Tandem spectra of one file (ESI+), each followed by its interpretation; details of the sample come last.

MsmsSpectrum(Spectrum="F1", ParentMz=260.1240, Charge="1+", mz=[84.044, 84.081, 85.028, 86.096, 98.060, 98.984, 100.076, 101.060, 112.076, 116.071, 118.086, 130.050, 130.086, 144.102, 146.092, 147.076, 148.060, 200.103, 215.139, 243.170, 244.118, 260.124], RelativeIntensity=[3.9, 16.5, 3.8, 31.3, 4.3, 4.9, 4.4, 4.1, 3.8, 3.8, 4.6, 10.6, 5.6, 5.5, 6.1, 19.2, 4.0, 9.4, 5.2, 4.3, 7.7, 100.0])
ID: C10H18N3O5+; most likely C10H17N3O5 as [M+H]+. No structure assigned. Estimated probability 0.93. Eluted at 21 s.
Peak formulas, by exact mass: 84.044 C4H6NO+; 84.081 C5H10N+; 85.028 C4H5O2+; 86.096 C5H12N+; 98.060 C5H8NO+; 100.076 C5H10NO+; 101.060 C5H9O2+; 112.076 C6H10NO+; 116.071 C5H10NO2+; 118.086 C5H12NO2+; 130.050 C5H8NO3+; 130.086 C6H12NO2+; 144.102 C7H14NO2+; 146.092 C5H12N3O2+; 147.076 C5H11N2O3+; 148.060 C5H10NO4+; 200.103 C8H14N3O3+ (loss of C2H4O2); 260.124 C10H18N3O5+ precursor

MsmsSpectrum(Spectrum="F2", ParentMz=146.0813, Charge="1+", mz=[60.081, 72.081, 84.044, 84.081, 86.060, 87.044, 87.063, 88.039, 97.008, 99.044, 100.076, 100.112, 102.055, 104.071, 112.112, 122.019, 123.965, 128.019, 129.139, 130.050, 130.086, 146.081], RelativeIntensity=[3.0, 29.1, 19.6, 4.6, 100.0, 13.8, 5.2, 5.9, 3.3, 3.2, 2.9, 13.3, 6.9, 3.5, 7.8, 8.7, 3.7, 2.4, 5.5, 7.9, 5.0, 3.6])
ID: C6H12NO3+; most likely C6H11NO3 as [M+H]+. No structure assigned. Estimated probability 0.96. Eluted at 25 s.
Possible structures for C6H11NO3 [M+H]+ (probability): 4-acetamidobutanoate, CC(=O)NCCCC(=O)O, p=0.25; not listed, p=0.75
Peak formulas, by exact mass: 72.081 C4H10N+ (loss of C2H2O3); 84.044 C4H6NO+ (loss of C2H6O2); 84.081 C5H10N+ (loss of CH2O3); 86.060 C4H8NO+ (loss of C2H4O2); 87.044 C4H7O2+ (loss of C2H5NO); 88.039 C3H6NO2+ (loss of C3H6O); 102.055 C4H8NO2+ (loss of C2H4O); 130.050 C5H8NO3+ (loss of CH4); 146.081 C6H12NO3+ precursor

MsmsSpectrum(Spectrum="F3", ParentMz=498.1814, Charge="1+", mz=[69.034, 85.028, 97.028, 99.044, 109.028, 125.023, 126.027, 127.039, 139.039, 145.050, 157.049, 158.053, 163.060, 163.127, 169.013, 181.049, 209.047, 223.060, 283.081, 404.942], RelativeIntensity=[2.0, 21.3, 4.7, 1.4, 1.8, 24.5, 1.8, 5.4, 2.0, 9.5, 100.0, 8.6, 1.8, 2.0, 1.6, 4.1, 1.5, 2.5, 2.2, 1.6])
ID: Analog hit: Orcinol gentiobioside | Cc1cc(O)cc(OC2OC(COC3OC(CO)C(O)C(O)C3O)C(O)C(O)C2O)c1 | [M+NH4]+ | delta +31.9898 | +O2. That gives C19H28O14 ([M+NH4]+). The link is tentative. Eluted at 26 s.
Peak formulas, by exact mass: 69.034 C4H5O+; 85.028 C4H5O2+; 97.028 C5H5O2+; 109.028 C6H5O2+; 127.039 C6H7O3+; 139.039 C7H7O3+; 145.050 C6H9O4+; 157.049 C7H9O4+; 163.060 C6H11O5+; 181.049 C9H9O4+; 223.060 C11H11O5+

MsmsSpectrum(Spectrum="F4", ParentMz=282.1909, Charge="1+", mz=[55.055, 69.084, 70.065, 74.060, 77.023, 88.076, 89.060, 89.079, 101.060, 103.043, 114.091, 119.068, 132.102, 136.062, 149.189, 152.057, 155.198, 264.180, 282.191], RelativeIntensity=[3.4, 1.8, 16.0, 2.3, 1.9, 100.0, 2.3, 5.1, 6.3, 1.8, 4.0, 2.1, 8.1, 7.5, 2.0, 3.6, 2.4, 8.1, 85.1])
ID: Ion formula C12H28NO6+; adduct and structure open. Estimated probability 1.00. Eluted at 27 s.
Peak formulas, by exact mass: 70.065 C4H8N+; 88.076 C4H10NO+; 101.060 C5H9O2+; 132.102 C6H14NO2+; 264.180 C12H26NO5+ (loss of H2O); 282.191 C12H28NO6+ precursor

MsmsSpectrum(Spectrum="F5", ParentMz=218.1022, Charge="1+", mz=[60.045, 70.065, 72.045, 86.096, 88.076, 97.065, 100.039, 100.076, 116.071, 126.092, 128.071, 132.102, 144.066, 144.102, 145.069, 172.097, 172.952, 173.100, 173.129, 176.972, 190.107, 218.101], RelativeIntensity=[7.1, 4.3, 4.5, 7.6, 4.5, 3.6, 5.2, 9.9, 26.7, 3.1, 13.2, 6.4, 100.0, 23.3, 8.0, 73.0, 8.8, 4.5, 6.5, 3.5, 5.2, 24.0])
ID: C9H16NO5+; most likely C9H15NO5 as [M+H]+. No structure assigned. Estimated probability 0.96. Eluted at 31 s.
Peak formulas, by exact mass: 60.045 C2H6NO+; 70.065 C4H8N+; 72.045 C3H6NO+; 86.096 C5H12N+; 88.076 C4H10NO+; 100.039 C4H6NO2+; 100.076 C5H10NO+; 116.071 C5H10NO2+; 128.071 C6H10NO2+ (loss of C3H6O3); 132.102 C6H14NO2+ (loss of C3H2O3); 144.066 C6H10NO3+ (loss of C3H6O2); 144.102 C7H14NO2+ (loss of C2H2O3); 172.097 C8H14NO3+ (loss of CH2O2); 190.107 C8H16NO4+ (loss of CO); 218.101 C9H16NO5+ precursor

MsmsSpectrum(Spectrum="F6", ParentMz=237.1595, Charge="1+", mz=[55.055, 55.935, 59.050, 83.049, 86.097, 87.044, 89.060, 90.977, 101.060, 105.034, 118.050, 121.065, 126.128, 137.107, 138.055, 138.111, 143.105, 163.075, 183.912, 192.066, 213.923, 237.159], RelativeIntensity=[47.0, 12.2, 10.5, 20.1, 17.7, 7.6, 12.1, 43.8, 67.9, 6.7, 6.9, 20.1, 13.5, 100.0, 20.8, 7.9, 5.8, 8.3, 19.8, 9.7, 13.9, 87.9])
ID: Ion formula C13H21N2O2+; adduct and structure open. Estimated probability 0.99. Eluted at 47 s.
Peak formulas, by exact mass: 55.055 C4H7+; 59.050 C3H7O+; 83.049 C5H7O+; 86.097 C5H12N+; 87.044 C4H7O2+; 101.060 C5H9O2+; 105.034 C7H5O+; 121.065 C8H9O+; 126.128 C8H16N+; 137.107 C8H13N2+; 138.055 C7H8NO2+ (loss of C6H13N); 163.075 C10H11O2+ (loss of C3H10N2); 237.159 C13H21N2O2+ precursor

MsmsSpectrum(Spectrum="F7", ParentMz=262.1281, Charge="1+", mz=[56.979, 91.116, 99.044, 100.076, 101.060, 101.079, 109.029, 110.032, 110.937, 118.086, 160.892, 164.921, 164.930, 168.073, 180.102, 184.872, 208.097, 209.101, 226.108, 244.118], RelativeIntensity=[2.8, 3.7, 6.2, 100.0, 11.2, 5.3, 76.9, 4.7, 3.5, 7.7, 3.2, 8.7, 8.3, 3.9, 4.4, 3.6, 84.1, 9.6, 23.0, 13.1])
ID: C11H20NO6+; most likely C11H19NO6 as [M+H]+. No structure assigned. Estimated probability 0.92. Eluted at 63 s.
Possible structures for C11H19NO6 [M+H]+ (probability): CC(O)(CC(=O)O)CC(=O)NCCCCC(=O)O (in silico), p=0.14; not listed, p=0.86
Peak formulas, by exact mass: 99.044 C5H7O2+; 100.076 C5H10NO+; 101.060 C5H9O2+; 109.029 C6H5O2+; 118.086 C5H12NO2+; 180.102 C10H14NO2+ (loss of CH6O4); 208.097 C11H14NO3+ (loss of 3 H2O); 226.108 C11H16NO4+ (loss of 2 H2O); 244.118 C11H18NO5+ (loss of H2O)

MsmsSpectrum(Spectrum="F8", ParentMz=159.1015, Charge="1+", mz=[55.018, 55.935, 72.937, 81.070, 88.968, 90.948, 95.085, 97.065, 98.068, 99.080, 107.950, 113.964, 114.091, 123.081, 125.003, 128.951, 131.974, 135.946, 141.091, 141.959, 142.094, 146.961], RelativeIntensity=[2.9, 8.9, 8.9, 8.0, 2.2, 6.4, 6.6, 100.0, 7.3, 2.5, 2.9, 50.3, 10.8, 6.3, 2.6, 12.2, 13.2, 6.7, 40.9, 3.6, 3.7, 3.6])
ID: C8H15O3+; most likely C8H14O3 as [M+H]+. No structure assigned. Estimated probability 0.96. Eluted at 67 s.
Peak formulas, by exact mass: 81.070 C6H9+ (loss of C2H6O3); 95.085 C7H11+ (loss of CH2O2 + H2O); 97.065 C6H9O+ (loss of C2H6O2); 123.081 C8H11O+ (loss of 2 H2O); 141.091 C8H13O2+ (loss of H2O)

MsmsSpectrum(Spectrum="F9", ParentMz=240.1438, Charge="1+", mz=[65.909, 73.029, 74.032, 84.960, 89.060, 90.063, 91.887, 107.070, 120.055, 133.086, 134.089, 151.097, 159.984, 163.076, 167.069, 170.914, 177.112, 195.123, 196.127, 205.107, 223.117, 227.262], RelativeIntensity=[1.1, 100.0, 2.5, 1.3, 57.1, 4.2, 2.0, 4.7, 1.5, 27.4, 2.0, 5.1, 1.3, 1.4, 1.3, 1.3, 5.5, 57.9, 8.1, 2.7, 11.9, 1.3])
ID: Ion formula C9H22NO6+; adduct and structure open. Estimated probability 1.00. Eluted at 74 s.
Peak formulas, by exact mass: 73.029 C3H5O2+; 89.060 C4H9O2+; 107.070 C4H11O3+; 133.086 C6H13O3+; 151.097 C6H15O4+ (loss of C3H7NO2); 177.112 C8H17O4+ (loss of CH5NO2); 195.123 C8H19O5+ (loss of CH3NO); 223.117 C9H19O6+ (loss of NH3)

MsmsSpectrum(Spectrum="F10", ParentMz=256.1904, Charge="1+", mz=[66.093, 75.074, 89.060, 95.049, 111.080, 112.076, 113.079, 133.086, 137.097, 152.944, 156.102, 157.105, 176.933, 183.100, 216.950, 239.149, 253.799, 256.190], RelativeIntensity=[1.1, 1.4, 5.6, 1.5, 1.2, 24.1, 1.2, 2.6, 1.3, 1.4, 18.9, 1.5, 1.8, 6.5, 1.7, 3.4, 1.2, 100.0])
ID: Ion formula C14H26NO3+; adduct and structure open. Estimated probability 0.99. Eluted at 120 s.
Peak formulas, by exact mass: 95.049 C6H7O+; 111.080 C7H11O+; 112.076 C6H10NO+; 137.097 C9H13O+; 156.102 C8H14NO2+; 256.190 C14H26NO3+ precursor

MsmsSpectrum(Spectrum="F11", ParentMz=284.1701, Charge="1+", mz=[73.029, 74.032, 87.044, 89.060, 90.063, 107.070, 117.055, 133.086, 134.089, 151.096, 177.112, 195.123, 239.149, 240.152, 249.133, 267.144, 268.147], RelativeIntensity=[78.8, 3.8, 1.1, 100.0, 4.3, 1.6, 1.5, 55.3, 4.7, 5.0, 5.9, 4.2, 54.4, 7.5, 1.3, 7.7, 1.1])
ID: C11H26NO7+; most likely C11H22O7 as [M+NH4]+. No structure assigned. Estimated probability 0.94. Eluted at 127 s.
Possible structures for C11H22O7 [M+NH4]+ (probability): O=COCCOCCOCCOCCOCCO (in silico), p=0.21; not listed, p=0.79
Peak formulas, by exact mass: 73.029 C3H5O2+; 89.060 C4H9O2+; 133.086 C6H13O3+; 151.096 C6H15O4+; 177.112 C8H17O4+; 195.123 C8H19O5+ (loss of C3H7NO2); 239.149 C10H23O6+ (loss of CH3NO); 267.144 C11H23O7+ (loss of NH3)

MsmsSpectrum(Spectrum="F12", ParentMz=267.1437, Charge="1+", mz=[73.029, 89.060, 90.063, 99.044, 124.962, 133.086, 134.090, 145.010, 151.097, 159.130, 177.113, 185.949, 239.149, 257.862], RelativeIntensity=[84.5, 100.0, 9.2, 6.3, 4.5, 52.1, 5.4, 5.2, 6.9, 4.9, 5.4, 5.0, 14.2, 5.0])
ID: C11H23O7+; most likely C11H22O7 as [M+H]+. No structure assigned. Likely class: Carboxylic acids and derivatives. Estimated probability 0.98. Eluted at 127 s.
Possible structures for C11H22O7 [M+H]+ (probability): O=COCCOCCOCCOCCOCCO (in silico), p=0.22; not listed, p=0.78
Peak formulas, by exact mass: 73.029 C3H5O2+; 89.060 C4H9O2+; 99.044 C5H7O2+; 133.086 C6H13O3+; 151.097 C6H15O4+; 177.113 C8H17O4+ (loss of C3H6O3); 239.149 C10H23O6+ (loss of CO)

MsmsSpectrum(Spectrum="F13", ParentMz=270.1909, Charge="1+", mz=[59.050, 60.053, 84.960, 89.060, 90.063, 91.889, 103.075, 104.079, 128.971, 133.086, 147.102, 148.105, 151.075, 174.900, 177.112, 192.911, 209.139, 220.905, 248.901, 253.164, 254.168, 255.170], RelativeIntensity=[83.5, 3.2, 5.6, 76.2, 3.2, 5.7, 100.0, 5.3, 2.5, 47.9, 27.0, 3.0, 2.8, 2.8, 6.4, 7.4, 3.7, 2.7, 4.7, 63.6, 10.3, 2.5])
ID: Best structure, with high confidence: 2,5,8,11,14-Pentaoxahexadecan-16-ol, COCCOCCOCCOCCOCCO (C11H24O6, [M+NH4]+). Estimated probability 0.90. Eluted at 130 s.
Possible structures for C11H24O6 [M+NH4]+ (probability): 2,5,8,11,14-Pentaoxahexadecan-16-ol, COCCOCCOCCOCCOCCO, p=0.90; not listed, p=0.10
Peak formulas, by exact mass: 59.050 C3H7O+; 89.060 C4H9O2+; 103.075 C5H11O2+ from *CCOCCOC; 133.086 C6H13O3+; 147.102 C7H15O3+ from *CCOCCOCCOC; 177.112 C8H17O4+ (loss of C3H11NO2); 253.164 C11H25O6+ (loss of NH3)

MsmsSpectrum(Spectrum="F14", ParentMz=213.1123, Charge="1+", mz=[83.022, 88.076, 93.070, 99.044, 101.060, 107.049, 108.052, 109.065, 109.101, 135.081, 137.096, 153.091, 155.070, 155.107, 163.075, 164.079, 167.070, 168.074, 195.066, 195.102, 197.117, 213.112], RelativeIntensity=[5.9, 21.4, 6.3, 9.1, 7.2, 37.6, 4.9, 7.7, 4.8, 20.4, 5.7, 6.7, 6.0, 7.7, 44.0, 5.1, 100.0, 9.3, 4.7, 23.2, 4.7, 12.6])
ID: Ion formula C11H17O4+; adduct and structure open. Estimated probability 1.00. Eluted at 130 s.
Peak formulas, by exact mass: 93.070 C7H9+; 99.044 C5H7O2+; 101.060 C5H9O2+; 107.049 C7H7O+; 109.065 C7H9O+; 109.101 C8H13+; 135.081 C9H11O+ (loss of C2H6O3); 137.096 C9H13O+ (loss of C2H4O3); 153.091 C9H13O2+ (loss of C2H4O2); 155.070 C8H11O3+ (loss of C3H6O); 155.107 C9H15O2+ (loss of C2H2O2); 163.075 C10H11O2+ (loss of CH6O2); 167.070 C9H11O3+ (loss of C2H6O); 195.102 C11H15O3+ (loss of H2O); 213.112 C11H17O4+ precursor

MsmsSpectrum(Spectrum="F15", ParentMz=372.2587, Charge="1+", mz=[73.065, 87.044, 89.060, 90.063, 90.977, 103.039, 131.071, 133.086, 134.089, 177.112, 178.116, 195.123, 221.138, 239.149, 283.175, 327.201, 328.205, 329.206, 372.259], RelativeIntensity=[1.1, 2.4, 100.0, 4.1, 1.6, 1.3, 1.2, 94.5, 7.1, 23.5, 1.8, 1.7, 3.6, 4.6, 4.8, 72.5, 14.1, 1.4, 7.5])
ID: C16H38NO8+; most likely C16H34O8 as [M+NH4]+. No structure assigned. Estimated probability 0.94. Eluted at 134 s.
Possible structures for C16H34O8 [M+NH4]+ (probability): CCOCCOCCOCCOCCOCCOCCOCCO, p=0.20; not listed, p=0.80
Peak formulas, by exact mass: 89.060 C4H9O2+; 133.086 C6H13O3+; 177.112 C8H17O4+; 239.149 C10H23O6+; 283.175 C12H27O7+ (loss of C4H11NO); 327.201 C14H31O8+ (loss of C2H7N); 372.259 C16H38NO8+ precursor

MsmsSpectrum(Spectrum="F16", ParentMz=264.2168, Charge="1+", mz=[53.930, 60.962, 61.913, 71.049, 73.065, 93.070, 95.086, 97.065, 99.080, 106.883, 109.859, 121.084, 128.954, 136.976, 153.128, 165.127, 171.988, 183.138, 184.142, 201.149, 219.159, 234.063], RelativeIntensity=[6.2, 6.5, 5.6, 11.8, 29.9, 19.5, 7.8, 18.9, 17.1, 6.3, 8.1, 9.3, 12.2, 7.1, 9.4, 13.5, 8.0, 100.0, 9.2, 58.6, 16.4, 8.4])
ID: Ion formula C13H30NO4+; adduct and structure open. Estimated probability 0.91. Eluted at 137 s.
Peak formulas, by exact mass: 71.049 C4H7O+; 73.065 C4H9O+; 93.070 C7H9+; 95.086 C7H11+; 97.065 C6H9O+; 99.080 C6H11O+; 153.128 C10H17O+; 165.127 C11H17O+ (loss of C2H13NO3); 183.138 C11H19O2+ (loss of C2H11NO2); 201.149 C11H21O3+ (loss of C2H9NO); 219.159 C11H23O4+ (loss of C2H7N)

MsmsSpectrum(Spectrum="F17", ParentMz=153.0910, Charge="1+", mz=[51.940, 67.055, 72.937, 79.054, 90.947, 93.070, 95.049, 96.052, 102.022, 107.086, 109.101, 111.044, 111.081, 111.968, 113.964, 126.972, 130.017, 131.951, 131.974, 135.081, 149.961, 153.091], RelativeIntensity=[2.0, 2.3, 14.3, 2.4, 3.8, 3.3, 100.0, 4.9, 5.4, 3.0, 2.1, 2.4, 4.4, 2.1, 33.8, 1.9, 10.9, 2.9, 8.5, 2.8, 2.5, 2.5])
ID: C9H13O2+; most likely C9H12O2 as [M+H]+. No structure assigned. Estimated probability 0.91. Eluted at 137 s.
Peak formulas, by exact mass: 95.049 C6H7O+ (loss of C3H6O); 111.081 C7H11O+ (loss of C2H2O); 153.091 C9H13O2+ precursor

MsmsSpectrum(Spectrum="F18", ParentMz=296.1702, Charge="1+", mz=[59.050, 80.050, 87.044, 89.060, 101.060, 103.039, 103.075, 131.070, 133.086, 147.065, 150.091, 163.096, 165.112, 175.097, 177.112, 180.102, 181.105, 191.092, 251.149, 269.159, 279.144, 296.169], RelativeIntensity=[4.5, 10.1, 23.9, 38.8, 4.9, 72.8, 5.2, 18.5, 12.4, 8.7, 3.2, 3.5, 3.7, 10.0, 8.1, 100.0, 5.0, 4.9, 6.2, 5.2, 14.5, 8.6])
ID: Ion formula C12H26NO7+; adduct and structure open. Estimated probability 0.99. Eluted at 139 s.
Peak formulas, by exact mass: 59.050 C3H7O+; 87.044 C4H7O2+; 89.060 C4H9O2+; 101.060 C5H9O2+; 103.039 C4H7O3+; 103.075 C5H11O2+; 131.070 C6H11O3+; 133.086 C6H13O3+; 147.065 C6H11O4+; 175.097 C8H15O4+; 177.112 C8H17O4+; 180.102 C10H14NO2+; 191.092 C8H15O5+; 251.149 C11H23O6+ (loss of CH3NO); 269.159 C11H25O7+ (loss of HCN); 279.144 C12H23O7+ (loss of NH3); 296.169 C12H26NO7+ precursor

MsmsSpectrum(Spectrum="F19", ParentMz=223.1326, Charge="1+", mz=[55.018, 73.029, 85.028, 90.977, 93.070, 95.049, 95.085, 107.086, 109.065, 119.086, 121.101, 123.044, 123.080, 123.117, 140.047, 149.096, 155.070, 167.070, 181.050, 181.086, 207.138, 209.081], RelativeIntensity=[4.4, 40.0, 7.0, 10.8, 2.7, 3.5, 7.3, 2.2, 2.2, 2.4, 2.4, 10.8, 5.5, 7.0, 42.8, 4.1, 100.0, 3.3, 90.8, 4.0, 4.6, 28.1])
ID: Ion formula C13H19O3+; adduct and structure open. Estimated probability 0.98. Eluted at 141 s.
Peak formulas, by exact mass: 55.018 C3H3O+; 73.029 C3H5O2+; 85.028 C4H5O2+; 95.085 C7H11+; 123.044 C7H7O2+; 123.080 C8H11O+; 123.117 C9H15+; 140.047 C7H8O3+•; 149.096 C10H13O+ (loss of C3H6O2); 155.070 C8H11O3+ (loss of C5H8); 181.086 C10H13O3+ (loss of C3H6)

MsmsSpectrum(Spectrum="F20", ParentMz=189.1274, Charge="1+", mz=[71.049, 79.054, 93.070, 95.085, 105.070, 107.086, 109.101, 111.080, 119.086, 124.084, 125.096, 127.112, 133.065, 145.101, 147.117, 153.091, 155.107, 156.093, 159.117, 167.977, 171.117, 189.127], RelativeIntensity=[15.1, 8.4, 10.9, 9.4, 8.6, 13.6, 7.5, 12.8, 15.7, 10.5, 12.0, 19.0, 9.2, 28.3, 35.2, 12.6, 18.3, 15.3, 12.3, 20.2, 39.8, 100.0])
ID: Ion formula C13H17O+; adduct and structure open. Estimated probability 1.00. Eluted at 144 s.
Peak formulas, by exact mass: 71.049 C4H7O+; 79.054 C6H7+; 93.070 C7H9+ (loss of C6H8O); 95.085 C7H11+ (loss of C6H6O); 105.070 C8H9+ (loss of C5H8O); 107.086 C8H11+ (loss of C5H6O); 109.101 C8H13+ (loss of C5H4O); 111.080 C7H11O+ (loss of C6H6); 119.086 C9H11+ (loss of C4H6O); 125.096 C8H13O+ (loss of C5H4); 133.065 C9H9O+ (loss of C4H8); 145.101 C11H13+ (loss of C2H4O); 147.117 C11H15+ (loss of C2H2O); 156.093 C12H12+•; 159.117 C12H15+ (loss of CH2O); 171.117 C13H15+ (loss of H2O); 189.127 C13H17O+ precursor

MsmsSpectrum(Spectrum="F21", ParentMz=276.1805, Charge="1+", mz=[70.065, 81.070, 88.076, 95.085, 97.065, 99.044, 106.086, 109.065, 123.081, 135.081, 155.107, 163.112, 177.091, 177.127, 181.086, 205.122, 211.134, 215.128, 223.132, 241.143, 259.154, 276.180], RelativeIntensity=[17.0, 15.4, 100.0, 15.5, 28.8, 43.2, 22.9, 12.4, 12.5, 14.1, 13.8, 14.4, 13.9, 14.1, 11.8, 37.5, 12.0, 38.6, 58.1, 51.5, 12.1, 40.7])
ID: Ion formula C13H26NO5+; adduct and structure open. Estimated probability 1.00. Eluted at 148 s.
Peak formulas, by exact mass: 81.070 C6H9+; 95.085 C7H11+; 97.065 C6H9O+; 99.044 C5H7O2+; 109.065 C7H9O+; 123.081 C8H11O+; 135.081 C9H11O+; 155.107 C9H15O2+; 163.112 C11H15O+; 177.091 C11H13O2+ (loss of C2H13NO3); 177.127 C12H17O+ (loss of CH9NO4); 181.086 C10H13O3+ (loss of C3H13NO2); 205.122 C13H17O2+ (loss of H9NO3); 211.134 C12H19O3+ (loss of CH7NO2); 215.128 C11H19O4+ (loss of C2H7NO); 223.132 C13H19O3+ (loss of 2 H2O + NH3); 241.143 C13H21O4+ (loss of H2O + NH3); 259.154 C13H23O5+ (loss of NH3); 276.180 C13H26NO5+ precursor

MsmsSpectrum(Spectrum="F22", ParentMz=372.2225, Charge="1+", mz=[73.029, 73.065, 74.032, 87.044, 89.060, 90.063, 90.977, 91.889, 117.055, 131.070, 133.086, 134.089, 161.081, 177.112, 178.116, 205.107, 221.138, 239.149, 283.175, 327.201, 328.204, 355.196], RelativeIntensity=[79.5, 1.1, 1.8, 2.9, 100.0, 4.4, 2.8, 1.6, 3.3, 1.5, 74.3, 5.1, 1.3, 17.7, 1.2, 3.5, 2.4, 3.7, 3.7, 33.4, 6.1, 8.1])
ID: C15H34NO9+; most likely C15H30O9 as [M+NH4]+. No structure assigned. Estimated probability 0.99. Eluted at 153 s.
Possible structures for C15H30O9 [M+NH4]+ (probability): O=COCCOCCOCCOCCOCCOCCOCCO (in silico), p=0.22; O=C(O)CCOCCOCCOCCOCCOCCOCCO, p=0.05; not listed, p=0.73
Peak formulas, by exact mass: 73.029 C3H5O2+; 89.060 C4H9O2+; 133.086 C6H13O3+; 177.112 C8H17O4+; 327.201 C14H31O8+ (loss of CH3NO); 355.196 C15H31O9+ (loss of NH3)

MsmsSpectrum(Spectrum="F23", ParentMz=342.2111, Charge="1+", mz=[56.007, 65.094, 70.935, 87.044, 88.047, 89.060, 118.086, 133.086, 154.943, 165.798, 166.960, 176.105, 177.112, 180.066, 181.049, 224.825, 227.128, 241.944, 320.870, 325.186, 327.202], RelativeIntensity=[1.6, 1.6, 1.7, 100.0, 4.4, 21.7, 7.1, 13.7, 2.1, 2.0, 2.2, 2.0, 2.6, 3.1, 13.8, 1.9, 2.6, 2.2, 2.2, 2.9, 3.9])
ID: C14H32NO8+; most likely C14H28O8 as [M+NH4]+. No structure assigned. Estimated probability 0.96. Eluted at 155 s.
Possible structures for C14H28O8 [M+NH4]+ (probability): formylmethyl hexaethylene glycol, O=CCOCCOCCOCCOCCOCCOCCO, p=0.07; 1,4,7,10,13,16-hexaoxacycloicosane-18,19-diol, OC1COCCOCCOCCOCCOCCOCC1O, p=0.04; CC(=O)OCCOCCOCCOCCOCCOCCO (in silico), p=0.03; not listed, p=0.86
Peak formulas, by exact mass: 87.044 C4H7O2+; 89.060 C4H9O2+; 133.086 C6H13O3+; 181.049 C9H9O4+

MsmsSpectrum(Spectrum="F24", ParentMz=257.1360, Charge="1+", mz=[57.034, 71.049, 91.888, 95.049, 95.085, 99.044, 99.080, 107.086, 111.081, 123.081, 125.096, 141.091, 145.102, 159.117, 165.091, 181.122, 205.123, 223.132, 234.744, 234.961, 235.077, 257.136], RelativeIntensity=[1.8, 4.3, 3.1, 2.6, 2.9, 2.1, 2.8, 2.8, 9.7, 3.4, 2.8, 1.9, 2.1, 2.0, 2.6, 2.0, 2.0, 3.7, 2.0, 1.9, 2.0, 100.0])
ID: C11H22NaO5+; most likely C11H22O5 as [M+Na]+. No structure assigned. Another ion of the same compound would help confirm this. Estimated probability 0.92. Eluted at 158 s.
Peak formulas, by exact mass: 57.034 C3H5O+; 71.049 C4H7O+; 95.049 C6H7O+; 95.085 C7H11+; 99.044 C5H7O2+; 99.080 C6H11O+; 107.086 C8H11+; 111.081 C7H11O+; 123.081 C8H11O+; 125.096 C8H13O+; 141.091 C8H13O2+; 165.091 C10H13O2+ (loss of CH9NaO3); 181.122 C11H17O2+ (loss of H5NaO3); 257.136 C11H22NaO5+ precursor

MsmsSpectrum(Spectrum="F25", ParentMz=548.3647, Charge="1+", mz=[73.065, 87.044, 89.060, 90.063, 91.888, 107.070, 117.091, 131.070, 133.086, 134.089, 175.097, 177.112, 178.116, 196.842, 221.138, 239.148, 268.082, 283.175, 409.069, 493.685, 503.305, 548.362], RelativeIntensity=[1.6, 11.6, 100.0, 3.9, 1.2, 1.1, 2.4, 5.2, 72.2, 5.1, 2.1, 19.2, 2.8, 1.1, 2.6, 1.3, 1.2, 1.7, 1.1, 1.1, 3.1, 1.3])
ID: C24H54NO12+; most likely C24H50O12 as [M+NH4]+. No structure assigned. Estimated probability 0.94. Eluted at 161 s.
Possible structures for C24H50O12 [M+NH4]+ (probability): CCOCCOCCOCCOCCOCCOCCOCCOCCOCCOCCOCCO (in silico), p=0.13; not listed, p=0.87
Peak formulas, by exact mass: 87.044 C4H7O2+; 89.060 C4H9O2+; 131.070 C6H11O3+; 133.086 C6H13O3+; 177.112 C8H17O4+; 548.362 C24H54NO12+ precursor

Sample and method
Species: Homo sapiens
Mass spectrometer: Q Exactive
Study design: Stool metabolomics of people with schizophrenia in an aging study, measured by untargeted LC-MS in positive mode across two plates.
Method: positive mode, Q Exactive
Clinical group: schizophrenia
Material: stool
Dataset: Schizophrenia and aging study
Keywords: Metabolomics, Stool, LC/MS
